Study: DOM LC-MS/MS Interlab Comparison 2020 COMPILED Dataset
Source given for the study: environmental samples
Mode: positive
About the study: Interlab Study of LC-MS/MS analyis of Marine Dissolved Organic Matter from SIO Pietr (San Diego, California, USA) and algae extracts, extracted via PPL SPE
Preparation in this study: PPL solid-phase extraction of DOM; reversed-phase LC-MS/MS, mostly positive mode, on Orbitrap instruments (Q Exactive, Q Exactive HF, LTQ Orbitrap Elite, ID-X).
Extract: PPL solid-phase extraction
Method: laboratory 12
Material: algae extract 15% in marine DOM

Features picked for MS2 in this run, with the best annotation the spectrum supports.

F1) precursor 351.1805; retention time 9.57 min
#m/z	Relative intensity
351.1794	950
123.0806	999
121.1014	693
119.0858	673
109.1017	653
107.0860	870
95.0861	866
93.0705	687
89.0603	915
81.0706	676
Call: Composition C19H27O6+; not identified further. Confidence 0.99.
Assigned peaks: 81.0706 C6H9+; 89.0603 C4H9O2+; 93.0705 C7H9+; 95.0861 C7H11+; 107.0860 C8H11+; 109.1017 C8H13+; 119.0858 C9H11+; 351.1794 C19H27O6+ precursor

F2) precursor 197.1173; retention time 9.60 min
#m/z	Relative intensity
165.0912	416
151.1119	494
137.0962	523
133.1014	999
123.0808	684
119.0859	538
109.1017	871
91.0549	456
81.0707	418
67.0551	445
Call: Composition C11H17O3+; not identified further. Confidence 1.00.
Assigned peaks: 67.0551 C5H7+; 81.0707 C6H9+; 91.0549 C7H7+; 109.1017 C8H13+ loss of C3H4O3; 119.0859 C9H11+ loss of C2H6O3; 137.0962 C9H13O+ loss of C2H4O2; 151.1119 C10H15O+ loss of CH2O2; 165.0912 C10H13O2+ loss of CH4O

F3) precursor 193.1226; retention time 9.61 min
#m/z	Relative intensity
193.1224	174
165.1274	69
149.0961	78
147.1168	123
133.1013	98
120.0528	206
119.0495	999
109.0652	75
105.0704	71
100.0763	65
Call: Composition C12H17O2+; not identified further. Confidence 1.00.
Assigned peaks: 105.0704 C8H9+ loss of C4H8O2; 109.0652 C7H9O+ loss of C5H8O; 119.0495 C8H7O+ loss of C4H10O; 147.1168 C11H15+ loss of CH2O2; 149.0961 C10H13O+ loss of C2H4O; 165.1274 C11H17O+ loss of CO; 193.1224 C12H17O2+ precursor

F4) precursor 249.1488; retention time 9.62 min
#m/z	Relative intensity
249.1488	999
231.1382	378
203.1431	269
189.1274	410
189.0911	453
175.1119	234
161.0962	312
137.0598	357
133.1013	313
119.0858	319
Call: Composition C15H21O3+; not identified further. Confidence 1.00.
Assigned peaks: 119.0858 C9H11+; 137.0598 C8H9O2+; 161.0962 C11H13O+ loss of C4H8O2; 175.1119 C12H15O+ loss of C3H6O2; 189.0911 C12H13O2+ loss of C3H8O; 189.1274 C13H17O+ loss of C2H4O2; 203.1431 C14H19O+ loss of CH2O2; 231.1382 C15H19O2+ loss of H2O; 249.1488 C15H21O3+ precursor

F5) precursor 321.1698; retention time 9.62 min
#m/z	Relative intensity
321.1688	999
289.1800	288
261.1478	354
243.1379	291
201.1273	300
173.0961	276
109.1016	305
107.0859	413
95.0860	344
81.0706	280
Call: Composition C18H25O5+; not identified further. Confidence 0.97.
Assigned peaks: 81.0706 C6H9+; 95.0860 C7H11+; 107.0859 C8H11+; 109.1016 C8H13+; 173.0961 C12H13O+; 201.1273 C14H17O+; 243.1379 C16H19O2+ loss of C2H6O3; 321.1688 C18H25O5+ precursor

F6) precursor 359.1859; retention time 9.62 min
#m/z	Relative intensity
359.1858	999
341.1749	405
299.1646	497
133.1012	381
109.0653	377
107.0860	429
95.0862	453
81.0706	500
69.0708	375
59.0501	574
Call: Composition C21H27O5+; not identified further. Confidence 1.00.
Assigned peaks: 59.0501 C3H7O+; 69.0708 C5H9+; 81.0706 C6H9+; 95.0862 C7H11+; 107.0860 C8H11+; 109.0653 C7H9O+; 299.1646 C19H23O3+ loss of C2H4O2; 341.1749 C21H25O4+ loss of H2O; 359.1858 C21H27O5+ precursor

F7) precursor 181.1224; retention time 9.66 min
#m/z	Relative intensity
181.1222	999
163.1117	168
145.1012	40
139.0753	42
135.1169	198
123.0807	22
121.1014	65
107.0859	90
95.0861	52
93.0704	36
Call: C11H16O2, seen as [M+H]+. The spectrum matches Dihydroactinidiolide, CC12CCCC(C)(C)C1=CC(=O)O2 (MSI level 2).
Assigned peaks: 93.0704 C7H9+ loss of C4H8O2; 95.0861 C7H11+ loss of C4H6O2; 107.0859 C8H11+ loss of C3H6O2; 135.1169 C10H15+ loss of CH2O2; 139.0753 C8H11O2+ loss of C3H6; 145.1012 C11H13+ loss of 2 H2O; 163.1117 C11H15O+ loss of H2O; 181.1222 C11H17O2+ precursor

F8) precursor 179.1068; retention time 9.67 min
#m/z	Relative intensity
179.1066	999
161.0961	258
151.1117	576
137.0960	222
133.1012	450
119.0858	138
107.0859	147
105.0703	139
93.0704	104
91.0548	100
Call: Composition C11H15O2+; not identified further. Possibly formed in the source. Confidence 1.00.
Assigned peaks: 91.0548 C7H7+ loss of C4H8O2; 93.0704 C7H9+ loss of C4H6O2; 105.0703 C8H9+ loss of C3H6O2; 107.0859 C8H11+ loss of C3H4O2; 119.0858 C9H11+ loss of C2H4O2; 137.0960 C9H13O+ loss of C2H2O; 151.1117 C10H15O+ loss of CO; 161.0961 C11H13O+ loss of H2O; 179.1066 C11H15O2+ precursor

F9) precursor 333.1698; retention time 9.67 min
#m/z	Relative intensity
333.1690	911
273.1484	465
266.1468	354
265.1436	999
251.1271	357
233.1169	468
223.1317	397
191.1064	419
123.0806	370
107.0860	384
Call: Composition C19H25O5+; not identified further. Confidence 1.00.
Assigned peaks: 107.0860 C8H11+; 191.1064 C12H15O2+; 265.1436 C15H21O4+ loss of C4H4O; 273.1484 C17H21O3+ loss of C2H4O2; 333.1690 C19H25O5+ precursor

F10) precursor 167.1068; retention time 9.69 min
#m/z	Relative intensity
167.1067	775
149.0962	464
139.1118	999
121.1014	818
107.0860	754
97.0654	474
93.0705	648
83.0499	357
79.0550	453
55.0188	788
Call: Composition C10H15O2+; not identified further. Confidence 1.00.
Assigned peaks: 55.0188 C3H3O+; 79.0550 C6H7+ loss of C4H8O2; 83.0499 C5H7O+ loss of C5H8O; 93.0705 C7H9+ loss of C3H6O2; 97.0654 C6H9O+ loss of C4H6O; 107.0860 C8H11+ loss of C2H4O2; 139.1118 C9H15O+ loss of CO; 149.0962 C10H13O+ loss of H2O; 167.1067 C10H15O2+ precursor

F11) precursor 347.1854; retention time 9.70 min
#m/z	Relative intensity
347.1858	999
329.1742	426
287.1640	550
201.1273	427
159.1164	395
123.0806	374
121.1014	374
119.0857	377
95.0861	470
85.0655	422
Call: Composition C20H27O5+; not identified further. Confidence 1.00.
Assigned peaks: 85.0655 C5H9O+; 95.0861 C7H11+; 119.0857 C9H11+; 159.1164 C12H15+; 201.1273 C14H17O+; 287.1640 C18H23O3+ loss of C2H4O2; 347.1858 C20H27O5+ precursor

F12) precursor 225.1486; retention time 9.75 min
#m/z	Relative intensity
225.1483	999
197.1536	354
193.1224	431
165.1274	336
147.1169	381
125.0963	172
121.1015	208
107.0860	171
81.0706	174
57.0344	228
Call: Composition C13H21O3+; not identified further. Confidence 1.00.
Chance of each structure for C13H20O3 [M+H]+: 0.19 Methyl jasmonate, CCC=CCC1C(=O)CCC1CC(=O)OC; 0.81 none of these
Assigned peaks: 57.0344 C3H5O+; 81.0706 C6H9+; 107.0860 C8H11+; 125.0963 C8H13O+; 147.1169 C11H15+ loss of C2H6O3; 165.1274 C11H17O+ loss of C2H4O2; 193.1224 C12H17O2+ loss of CH4O; 197.1536 C12H21O2+ loss of CO; 225.1483 C13H21O3+ precursor

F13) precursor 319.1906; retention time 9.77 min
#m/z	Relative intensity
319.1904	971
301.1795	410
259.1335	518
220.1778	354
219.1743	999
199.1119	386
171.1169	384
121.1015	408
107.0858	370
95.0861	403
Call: Composition C19H27O4+; not identified further. Confidence 0.99.
Assigned peaks: 95.0861 C7H11+; 107.0858 C8H11+; 171.1169 C13H15+; 199.1119 C14H15O+; 219.1743 C15H23O+; 259.1335 C16H19O3+ loss of C3H8O; 319.1904 C19H27O4+ precursor

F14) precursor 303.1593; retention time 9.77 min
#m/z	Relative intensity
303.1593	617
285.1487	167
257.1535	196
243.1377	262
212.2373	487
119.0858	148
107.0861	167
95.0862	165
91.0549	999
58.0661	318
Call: Composition C18H23O4+; not identified further. Confidence 1.00.
Assigned peaks: 91.0549 C7H7+; 95.0862 C7H11+; 107.0861 C8H11+; 119.0858 C9H11+; 257.1535 C17H21O2+ loss of CH2O2; 285.1487 C18H21O3+ loss of H2O; 303.1593 C18H23O4+ precursor

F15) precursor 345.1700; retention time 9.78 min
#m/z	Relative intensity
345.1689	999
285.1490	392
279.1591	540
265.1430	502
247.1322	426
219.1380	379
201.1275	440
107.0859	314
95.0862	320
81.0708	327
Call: Composition C20H25O5+; not identified further. Confidence 1.00.
Assigned peaks: 81.0708 C6H9+; 95.0862 C7H11+; 107.0859 C8H11+; 201.1275 C14H17O+; 219.1380 C14H19O2+; 279.1591 C16H23O4+ loss of C4H2O; 285.1490 C18H21O3+ loss of C2H4O2; 345.1689 C20H25O5+ precursor

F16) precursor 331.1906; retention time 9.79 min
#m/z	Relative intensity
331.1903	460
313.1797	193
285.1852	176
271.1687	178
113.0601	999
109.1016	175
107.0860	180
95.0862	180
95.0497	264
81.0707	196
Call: Composition C20H27O4+; not identified further. Confidence 1.00.
Assigned peaks: 81.0707 C6H9+; 95.0497 C6H7O+; 95.0862 C7H11+; 107.0860 C8H11+; 109.1016 C8H13+; 113.0601 C6H9O2+; 285.1852 C19H25O2+ loss of CH2O2; 313.1797 C20H25O3+ loss of H2O; 331.1903 C20H27O4+ precursor

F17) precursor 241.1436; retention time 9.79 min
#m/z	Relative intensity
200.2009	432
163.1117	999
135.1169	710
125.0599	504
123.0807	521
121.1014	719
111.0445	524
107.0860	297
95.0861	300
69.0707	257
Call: Composition C13H21O4+; not identified further. Confidence 1.00.
Assigned peaks: 69.0707 C5H9+; 95.0861 C7H11+; 107.0860 C8H11+; 111.0445 C6H7O2+; 125.0599 C7H9O2+; 135.1169 C10H15+; 163.1117 C11H15O+ loss of C2H6O3

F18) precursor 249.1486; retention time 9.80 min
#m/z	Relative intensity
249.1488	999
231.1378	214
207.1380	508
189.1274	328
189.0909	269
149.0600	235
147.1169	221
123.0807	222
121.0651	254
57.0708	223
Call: Composition C15H21O3+; not identified further. Confidence 1.00.
Assigned peaks: 57.0708 C4H9+; 121.0651 C8H9O+; 147.1169 C11H15+; 149.0600 C9H9O2+; 189.0909 C12H13O2+ loss of C3H8O; 189.1274 C13H17O+ loss of C2H4O2; 207.1380 C13H19O2+ loss of C2H2O; 231.1378 C15H19O2+ loss of H2O; 249.1488 C15H21O3+ precursor

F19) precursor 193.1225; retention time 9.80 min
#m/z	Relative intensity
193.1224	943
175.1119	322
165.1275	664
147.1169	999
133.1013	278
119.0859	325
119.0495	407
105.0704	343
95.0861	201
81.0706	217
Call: Composition C12H17O2+; not identified further. Confidence 1.00.
Assigned peaks: 81.0706 C6H9+; 95.0861 C7H11+ loss of C5H6O2; 105.0704 C8H9+ loss of C4H8O2; 119.0495 C8H7O+ loss of C4H10O; 119.0859 C9H11+ loss of C3H6O2; 147.1169 C11H15+ loss of CH2O2; 165.1275 C11H17O+ loss of CO; 175.1119 C12H15O+ loss of H2O; 193.1224 C12H17O2+ precursor

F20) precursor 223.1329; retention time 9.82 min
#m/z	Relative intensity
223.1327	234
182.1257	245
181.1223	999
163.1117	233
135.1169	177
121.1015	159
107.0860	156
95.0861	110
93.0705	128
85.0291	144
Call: Composition C13H19O3+; not identified further. Confidence 1.00.
Assigned peaks: 85.0291 C4H5O2+; 93.0705 C7H9+; 95.0861 C7H11+; 107.0860 C8H11+; 135.1169 C10H15+ loss of C3H4O3; 163.1117 C11H15O+ loss of C2H4O2; 181.1223 C11H17O2+ loss of C2H2O; 223.1327 C13H19O3+ precursor

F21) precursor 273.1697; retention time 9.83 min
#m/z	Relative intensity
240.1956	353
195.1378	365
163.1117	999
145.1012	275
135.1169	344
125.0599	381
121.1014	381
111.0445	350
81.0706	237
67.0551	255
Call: Ion C14H25O5+, likely [M+H]+ of C14H24O5; structure open. Confidence 0.93.
Assigned peaks: 67.0551 C5H7+; 81.0706 C6H9+; 111.0445 C6H7O2+; 125.0599 C7H9O2+; 135.1169 C10H15+; 145.1012 C11H13+; 163.1117 C11H15O+; 195.1378 C12H19O2+ loss of C2H6O3

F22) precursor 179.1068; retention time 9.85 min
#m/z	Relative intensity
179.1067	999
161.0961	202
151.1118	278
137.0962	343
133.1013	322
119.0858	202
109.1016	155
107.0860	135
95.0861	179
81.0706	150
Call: Composition C11H15O2+; not identified further. Confidence 1.00.
Assigned peaks: 81.0706 C6H9+ loss of C5H6O2; 95.0861 C7H11+ loss of C4H4O2; 107.0860 C8H11+ loss of C3H4O2; 109.1016 C8H13+ loss of C3H2O2; 119.0858 C9H11+ loss of C2H4O2; 137.0962 C9H13O+ loss of C2H2O; 151.1118 C10H15O+ loss of CO; 161.0961 C11H13O+ loss of H2O; 179.1067 C11H15O2+ precursor

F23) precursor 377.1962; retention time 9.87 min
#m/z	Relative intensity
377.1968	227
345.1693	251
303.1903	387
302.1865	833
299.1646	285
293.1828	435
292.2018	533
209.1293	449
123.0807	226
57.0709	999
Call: Ion C21H29O6+, likely [M+H]+ of C21H28O6; structure open. Confidence 0.93.
Assigned peaks: 57.0709 C4H9+; 299.1646 C19H23O3+ loss of C2H6O3; 345.1693 C20H25O5+ loss of CH4O; 377.1968 C21H29O6+ precursor

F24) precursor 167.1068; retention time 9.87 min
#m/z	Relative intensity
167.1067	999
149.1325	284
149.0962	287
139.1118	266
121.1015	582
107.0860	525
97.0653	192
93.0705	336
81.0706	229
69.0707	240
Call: Composition C10H15O2+; not identified further. Confidence 1.00.
Assigned peaks: 69.0707 C5H9+ loss of C5H6O2; 81.0706 C6H9+ loss of C4H6O2; 93.0705 C7H9+ loss of C3H6O2; 97.0653 C6H9O+ loss of C4H6O; 107.0860 C8H11+ loss of C2H4O2; 139.1118 C9H15O+ loss of CO; 149.0962 C10H13O+ loss of H2O; 167.1067 C10H15O2+ precursor

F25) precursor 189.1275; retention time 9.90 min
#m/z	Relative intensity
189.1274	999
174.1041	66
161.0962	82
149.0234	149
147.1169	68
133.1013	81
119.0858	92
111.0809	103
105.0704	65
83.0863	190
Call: Composition C13H17O+; not identified further. Confidence 1.00.
Assigned peaks: 83.0863 C6H11+; 105.0704 C8H9+ loss of C5H8O; 111.0809 C7H11O+ loss of C6H6; 119.0858 C9H11+ loss of C4H6O; 147.1169 C11H15+ loss of C2H2O; 161.0962 C11H13O+ loss of C2H4; 174.1041 C12H14O+•; 189.1274 C13H17O+ precursor

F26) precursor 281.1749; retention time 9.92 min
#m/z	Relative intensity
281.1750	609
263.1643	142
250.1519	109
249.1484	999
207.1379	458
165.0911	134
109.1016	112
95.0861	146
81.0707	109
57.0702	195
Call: Level 3: related to the [M+H]+ ion of Methyl jasmonate, CCC=CCC1C(=O)CCC1CC(=O)OC, with +C3H4O (+56.0262 Da). Likely C16H24O4, observed as [M+H]+. The scaffold is a hypothesis.
Assigned peaks: 57.0702 C4H9+; 81.0707 C6H9+; 95.0861 C7H11+; 109.1016 C8H13+; 165.0911 C10H13O2+; 207.1379 C13H19O2+ loss of C3H6O2; 249.1484 C15H21O3+ loss of CH4O; 263.1643 C16H23O3+ loss of H2O; 281.1750 C16H25O4+ precursor

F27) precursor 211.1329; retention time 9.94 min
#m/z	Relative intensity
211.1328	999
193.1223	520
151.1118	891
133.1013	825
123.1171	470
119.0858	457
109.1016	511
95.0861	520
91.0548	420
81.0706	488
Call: Ion C12H19O3+, likely [M+H]+ of C12H18O3; structure open. Confidence 0.91.
Chance of each structure for C12H18O3 [M+H]+: 0.31 Jasmonic acid, CCC=CCC1C(=O)CCC1CC(=O)O; 0.69 none of these
Assigned peaks: 81.0706 C6H9+; 91.0548 C7H7+; 95.0861 C7H11+; 109.1016 C8H13+; 119.0858 C9H11+ loss of C3H8O3; 123.1171 C9H15+ loss of C3H4O3; 151.1118 C10H15O+ loss of C2H4O2; 193.1223 C12H17O2+ loss of H2O; 211.1328 C12H19O3+ precursor

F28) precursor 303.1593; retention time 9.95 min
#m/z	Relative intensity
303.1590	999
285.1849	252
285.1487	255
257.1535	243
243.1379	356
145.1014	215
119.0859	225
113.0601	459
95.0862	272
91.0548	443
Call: Composition C18H23O4+; not identified further. Confidence 0.99.
Assigned peaks: 91.0548 C7H7+; 95.0862 C7H11+; 113.0601 C6H9O2+; 119.0859 C9H11+; 145.1014 C11H13+; 243.1379 C16H19O2+ loss of C2H4O2; 257.1535 C17H21O2+ loss of CH2O2; 285.1487 C18H21O3+ loss of H2O; 303.1590 C18H23O4+ precursor

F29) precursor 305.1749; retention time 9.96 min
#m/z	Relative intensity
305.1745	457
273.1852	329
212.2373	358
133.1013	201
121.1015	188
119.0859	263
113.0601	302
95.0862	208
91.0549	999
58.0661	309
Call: Composition C18H25O4+; not identified further. Confidence 0.99.
Assigned peaks: 91.0549 C7H7+; 95.0862 C7H11+; 113.0601 C6H9O2+; 119.0859 C9H11+; 305.1745 C18H25O4+ precursor

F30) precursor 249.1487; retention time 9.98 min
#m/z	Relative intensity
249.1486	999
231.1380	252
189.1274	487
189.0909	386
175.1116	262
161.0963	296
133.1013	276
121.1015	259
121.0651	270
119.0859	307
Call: Composition C15H21O3+; not identified further. Confidence 1.00.
Assigned peaks: 119.0859 C9H11+; 121.0651 C8H9O+; 161.0963 C11H13O+ loss of C4H8O2; 175.1116 C12H15O+ loss of C3H6O2; 189.0909 C12H13O2+ loss of C3H8O; 189.1274 C13H17O+ loss of C2H4O2; 231.1380 C15H19O2+ loss of H2O; 249.1486 C15H21O3+ precursor
